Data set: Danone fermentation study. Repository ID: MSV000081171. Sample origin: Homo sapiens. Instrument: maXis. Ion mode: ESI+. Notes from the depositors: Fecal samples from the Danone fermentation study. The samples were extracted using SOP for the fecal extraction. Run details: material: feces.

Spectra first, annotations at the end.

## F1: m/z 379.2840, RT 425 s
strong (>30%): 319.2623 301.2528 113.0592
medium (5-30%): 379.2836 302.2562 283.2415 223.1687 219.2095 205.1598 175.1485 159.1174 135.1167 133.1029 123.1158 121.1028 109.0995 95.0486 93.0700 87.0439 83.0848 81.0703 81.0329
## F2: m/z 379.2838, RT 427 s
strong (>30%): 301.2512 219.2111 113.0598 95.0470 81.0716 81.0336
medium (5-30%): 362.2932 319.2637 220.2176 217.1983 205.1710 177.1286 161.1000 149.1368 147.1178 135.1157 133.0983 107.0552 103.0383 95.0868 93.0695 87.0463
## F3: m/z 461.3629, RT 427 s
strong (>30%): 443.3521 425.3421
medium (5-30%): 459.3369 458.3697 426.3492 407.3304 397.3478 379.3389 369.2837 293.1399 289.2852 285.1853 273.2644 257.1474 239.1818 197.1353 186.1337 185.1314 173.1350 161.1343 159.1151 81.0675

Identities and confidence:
F1 (379.2840): Composition C23H39O4+; not identified further. (p = 1.00).
Peaks: 81.0329 C5H5O+; 81.0703 C6H9+; 83.0848 C6H11+; 87.0439 C4H7O2+; 93.0700 C7H9+; 95.0486 C6H7O+; 113.0592 C6H9O2+; 123.1158 C9H15+; 135.1167 C10H15+; 159.1174 C12H15+; 175.1485 C13H19+; 219.2095 C16H27+; 223.1687 C14H23O2+; 283.2415 C21H31+ (loss of C2H8O4); 301.2528 C21H33O+ (loss of C2H6O3); 319.2623 C21H35O2+ (loss of C2H4O2); 379.2836 precursor
F2 (379.2838): Composition C23H39O4+; not identified further.
Ranked candidates for C23H38O4 [M+H]+: Persenone A, CCCCCC=CCC=CCCCCCC=CC(=O)CC(O)COC(C)=O 0.15; C=C(CC(O)C(C)=CCCC1(C)OC1CCC(C)=CCOC(C)=O)C(C)C 0.03; other 0.82
Peaks: 81.0336 C5H5O+; 93.0695 C7H9+; 103.0383 C4H7O3+; 113.0598 C6H9O2+; 135.1157 C10H15+; 219.2111 C16H27+; 301.2512 C21H33O+ (loss of C2H6O3); 319.2637 C21H35O2+ (loss of C2H4O2)
F3 (461.3629): Composition C29H49O4+; not identified further.
Peaks: 185.1314 C14H17+; 407.3304 C29H43O+ (loss of 3 H2O); 425.3421 C29H45O2+ (loss of 2 H2O); 426.3492 C29H46O2+•; 443.3521 C29H47O3+ (loss of H2O)
